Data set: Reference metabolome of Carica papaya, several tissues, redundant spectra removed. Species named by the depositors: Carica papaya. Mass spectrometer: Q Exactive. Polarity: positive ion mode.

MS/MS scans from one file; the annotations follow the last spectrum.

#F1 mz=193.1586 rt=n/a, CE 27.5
175.1481 / 100 C13H19+ (H2O lost), 133.1012 / 61 C10H13+ (C3H8O lost), 119.0857 / 50 C9H11+ (C4H10O lost), 193.1587 / 18 C13H21O+ precursor, 95.0859 / 17 C7H11+ (C6H10O lost)
109.1014 / 17 C8H13+ (C5H8O lost), 135.1165 / 16 C10H15+ (C3H6O lost), 105.0702 / 15 C8H9+ (C5H12O lost), 147.1167 / 14 C11H15+ (C2H6O lost), 91.0546 / 8 C7H7+
#F2 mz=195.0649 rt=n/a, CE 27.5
163.0387 / 100 C9H7O3+ (CH4O lost), 177.0545 / 7 C10H9O3+ (H2O lost), 135.0439 / 7 C8H7O2+ (C2H4O2 lost), 133.0282 / 7 C8H5O2+ (C2H6O2 lost), 145.0281 / 5 C9H5O2+ (CH6O2 lost)
95.0496 / 2, 117.0337 / 2
#F3 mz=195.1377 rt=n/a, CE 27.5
81.0704 / 100 C6H9+, 67.0549 / 67 C5H7+, 93.0703 / 63 C7H9+, 163.0387 / 54, 177.0544 / 45
79.0548 / 43 C6H7+, 91.0546 / 40 C7H7+, 95.0859 / 32 C7H11+, 145.0282 / 32, 107.0857 / 31 C8H11+ (C4H8O2 lost)
#F4 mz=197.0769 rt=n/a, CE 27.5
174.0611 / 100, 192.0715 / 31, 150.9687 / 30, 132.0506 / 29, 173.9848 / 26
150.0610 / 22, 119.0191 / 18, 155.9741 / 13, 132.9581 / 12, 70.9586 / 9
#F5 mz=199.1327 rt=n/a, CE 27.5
111.0442 / 100 C6H7O2+ (C5H12O lost), 181.1221 / 39 C11H17O2+ (H2O lost), 125.0598 / 26 C7H9O2+ (C4H10O lost), 163.1116 / 23 C11H15O+ (2 H2O lost), 135.1167 / 19 C10H15+ (CH2O2 + H2O lost)
55.0550 / 18 C4H7+, 145.1010 / 17 C11H13+ (3 H2O lost), 135.0805 / 16 C9H11O+ (C2H8O2 lost), 107.0858 / 16 C8H11+ (C3H8O3 lost), 57.0707 / 12 C4H9+
#F6 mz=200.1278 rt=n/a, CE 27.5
200.1277 / 100 C10H18NO3+ precursor, 164.1068 / 32 C10H14NO+ (2 H2O lost), 122.0964 / 17 C8H12N+ (C2H6O3 lost), 136.1119 / 13 C9H14N+ (CH2O2 + H2O lost), 182.1171 / 11 C10H16NO2+ (H2O lost)
119.0189 / 8, 70.0657 / 4 C4H8N+, 131.0188 / 4, 137.0294 / 4, 108.0810 / 3 C7H10N+ (C3H8O3 lost)
#F7 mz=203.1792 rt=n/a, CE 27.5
105.0702 / 100 C8H9+ (C7H14 lost), 203.1792 / 92 C15H23+ precursor, 147.1167 / 77 C11H15+ (C4H8 lost), 119.0856 / 42 C9H11+ (C6H12 lost), 133.1010 / 41 C10H13+ (C5H10 lost)
95.0859 / 38 C7H11+, 109.1014 / 30 C8H13+ (C7H10 lost), 81.0704 / 27 C6H9+, 60.0452 / 27, 161.1322 / 26 C12H17+ (C3H6 lost)
#F8 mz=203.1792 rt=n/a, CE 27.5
203.1793 / 100 C15H23+ precursor, 95.0859 / 45 C7H11+, 147.1167 / 37 C11H15+ (C4H8 lost), 60.0452 / 32, 105.0701 / 31 C8H9+ (C7H14 lost)
109.1014 / 28 C8H13+ (C7H10 lost), 107.0857 / 27 C8H11+ (C7H12 lost), 81.0704 / 23 C6H9+, 119.0856 / 20 C9H11+ (C6H12 lost), 93.0704 / 19 C7H9+
#F9 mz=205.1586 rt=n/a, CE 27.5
205.1584 / 100 C14H21O+ precursor, 147.1167 / 34 C11H15+ (C3H6O lost), 187.1479 / 33 C14H19+ (H2O lost), 149.0232 / 31, 105.0702 / 27 C8H9+
145.1010 / 22 C11H13+ (C3H8O lost), 71.0498 / 20 C4H7O+, 113.0963 / 17 C7H13O+ (C7H8 lost), 95.0859 / 17 C7H11+, 119.0856 / 13 C9H11+ (C5H10O lost)
#F10 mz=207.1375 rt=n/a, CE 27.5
95.0859 / 100 C7H11+, 123.0805 / 44 C8H11O+ (C5H8O lost), 67.0549 / 25 C5H7+, 149.0960 / 23 C10H13O+ (C3H6O lost), 207.1377 / 21 C13H19O2+ precursor
119.0856 / 18 C9H11+ (C4H8O2 lost), 107.0857 / 15 C8H11+, 189.1270 / 14 C13H17O+ (H2O lost), 121.1013 / 12 C9H13+ (C4H6O2 lost), 161.1324 / 12 C12H17+ (CH2O2 lost)
#F11 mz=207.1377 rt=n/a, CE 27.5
137.0960 / 100 C9H13O+ (C4H6O lost), 105.0702 / 46 C8H9+, 119.0857 / 41 C9H11+ (C4H8O2 lost), 109.0651 / 36 C7H9O+ (C6H10O lost), 207.1382 / 35 C13H19O2+ precursor
149.0961 / 30 C10H13O+ (C3H6O lost), 123.0806 / 29 C8H11O+ (C5H8O lost), 189.1273 / 24 C13H17O+ (H2O lost), 95.0860 / 23 C7H11+, 161.1321 / 23 C12H17+ (CH2O2 lost)
#F12 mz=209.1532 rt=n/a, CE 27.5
109.0650 / 100 C7H9O+, 163.1116 / 84 C11H15O+ (C2H6O lost), 107.0857 / 70 C8H11+, 135.0803 / 56 C9H11O+ (C4H10O lost), 93.0703 / 54 C7H9+
209.1530 / 47 C13H21O2+ precursor, 121.1012 / 44 C9H13+ (C4H8O2 lost), 145.1010 / 42 C11H13+ (C2H8O2 lost), 105.0701 / 42 C8H9+, 191.1427 / 35 C13H19O+ (H2O lost)
#F13 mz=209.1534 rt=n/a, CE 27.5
209.1533 / 100 C13H21O2+ precursor, 191.1428 / 95 C13H19O+ (H2O lost), 69.0342 / 80 C4H5O+, 125.0961 / 62 C8H13O+ (C5H8O lost), 107.0857 / 41 C8H11+
173.1323 / 27 C13H17+ (2 H2O lost), 135.0802 / 19 C9H11O+ (C4H10O lost), 109.0649 / 18 C7H9O+, 121.1011 / 16 C9H13+ (C4H8O2 lost), 83.0497 / 16 C5H7O+
#F14 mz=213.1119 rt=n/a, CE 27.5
149.0960 / 100 C10H13O+ (CH2O2 + H2O lost), 121.1013 / 44 C9H13+ (C2H4O4 lost), 177.0908 / 42 C11H13O2+ (2 H2O lost), 195.1013 / 39 C11H15O3+ (H2O lost), 107.0494 / 33 C7H7O+
91.0547 / 31 C7H7+, 140.0466 / 31 C7H8O3+•, 79.0548 / 31 C6H7+, 93.0703 / 29 C7H9+, 125.0598 / 27 C7H9O2+ (C4H8O2 lost)
#F15 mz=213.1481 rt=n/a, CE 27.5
81.0704 / 100 C6H9+, 67.0549 / 71 C5H7+, 93.0703 / 61 C7H9+, 149.1323 / 45 C11H17+ (CH2O2 + H2O lost), 79.0548 / 38 C6H7+
107.0857 / 35 C8H11+, 69.0706 / 26 C5H9+, 95.0859 / 24 C7H11+, 91.0546 / 23 C7H7+, 159.1166 / 22 C12H15+ (3 H2O lost)
#F16 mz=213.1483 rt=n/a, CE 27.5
81.0704 / 100 C6H9+, 67.0549 / 72 C5H7+, 93.0703 / 60 C7H9+, 149.1323 / 43 C11H17+ (CH2O2 + H2O lost), 79.0548 / 37 C6H7+
107.0858 / 36 C8H11+, 69.0705 / 28 C5H9+, 95.0860 / 28 C7H11+, 83.0861 / 25 C6H11+, 91.0546 / 23 C7H7+
#F17 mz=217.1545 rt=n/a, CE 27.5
72.0814 / 100 C4H10N+, 155.0700 / 17, 55.0550 / 15 C4H7+, 173.0807 / 15, 111.0442 / 15 C6H7O2+
83.0497 / 8 C5H7O+, 84.0813 / 7 C5H10N+, 217.1537 / 5 C10H21N2O3+ precursor, 119.0191 / 4, 129.1022 / 4 C6H13N2O+ (C4H8O2 lost)
#F18 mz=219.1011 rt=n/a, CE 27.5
219.1012 / 100 C13H15O3+ precursor, 189.0907 / 79 C12H13O2+ (CH2O lost), 174.0674 / 63 C11H10O2+•, 201.0907 / 33 C13H13O2+ (H2O lost), 129.0699 / 31 C10H9+ (C3H6O3 lost)
131.0854 / 29 C10H11+ (C3H4O3 lost), 141.0697 / 28 C11H9+ (C2H6O3 lost), 159.0803 / 21 C11H11O+ (C2H4O2 lost), 157.0647 / 18 C11H9O+ (C2H6O2 lost), 158.0725 / 18 C11H10O+•
#F19 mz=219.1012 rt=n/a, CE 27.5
219.1013 / 100 C13H15O3+ precursor, 189.0908 / 76 C12H13O2+ (CH2O lost), 174.0674 / 53 C11H10O2+•, 131.0855 / 32 C10H11+ (C3H4O3 lost), 201.0907 / 31 C13H13O2+ (H2O lost)
129.0699 / 28 C10H9+ (C3H6O3 lost), 141.0697 / 24 C11H9+ (C2H6O3 lost), 159.0802 / 20 C11H11O+ (C2H4O2 lost), 158.0726 / 16 C11H10O+•, 157.0646 / 15 C11H9O+ (C2H6O2 lost)
#F20 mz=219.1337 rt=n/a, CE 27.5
60.0452 / 100 C2H6NO+, 86.0969 / 65 C5H12N+, 132.1019 / 57 C6H14NO2+ (C3H5NO2 lost), 173.1284 / 30 C8H17N2O2+ (CH2O2 lost), 219.1338 / 17 C9H19N2O4+ precursor
201.1228 / 5 C9H17N2O3+ (H2O lost), 87.0558 / 3 C3H7N2O+, 128.1068 / 2 C7H14NO+ (C2H5NO3 lost)

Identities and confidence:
F1 (193.1586): Composition C13H21O+; not identified further.
F2 (195.0649): Likely formula C10H10O4 ([M+H]+, ion C10H11O4+).
Chance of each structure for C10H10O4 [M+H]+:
  Dimethyl phthalate, COC(=O)c1ccccc1C(=O)OC: 0.38
  none of these: 0.62
F3 (195.1377): Composition C12H19O2+; not identified further.
F4 (197.0769): Unassigned.
F5 (199.1327): Composition C11H19O3+; not identified further.
F6 (200.1278): Composition C10H18NO3+; not identified further.
F7 (203.1792): Composition C15H23+; not identified further.
F8 (203.1792): Composition C15H23+; not identified further.
F9 (205.1586): Composition C14H21O+; not identified further.
F10 (207.1375): Composition C13H19O2+; not identified further.
Chance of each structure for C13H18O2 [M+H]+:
  4-Oxo-b-ionone, CC(=O)C=CC1=C(C)C(=O)CCC1(C)C: 0.08
  3,5,5-trimethyl-4-[(E)-3-oxobut-1-enyl]cyclohex-2-en-1-one, CC(=O)C=CC1C(C)=CC(=O)CC1(C)C: 0.05
  none of these: 0.87
F11 (207.1377): Composition C13H19O2+; not identified further.
F12 (209.1532): Composition C13H21O2+; not identified further.
F13 (209.1534): Composition C13H21O2+; not identified further.
F14 (213.1119): Formula only (level 4): ion C11H17O4+; adduct uncertain.
F15 (213.1481): Composition C12H21O3+; not identified further.
F16 (213.1483): Composition C12H21O3+; not identified further.
F17 (217.1545): Likely formula C10H20N2O3 ([M+H]+, ion C10H21N2O3+). Class: Carboxylic acids and derivatives.
F18 (219.1011): Composition C13H15O3+; not identified further.
F19 (219.1012): Composition C13H15O3+; not identified further.
F20 (219.1337): [M+H]+, C9H18N2O4, CC(C)CC(NC(=O)C(N)CO)C(=O)O, Serylleucine [level 2] Isomers are not excluded. (Organic acids and derivatives > Carboxylic acids and derivatives)
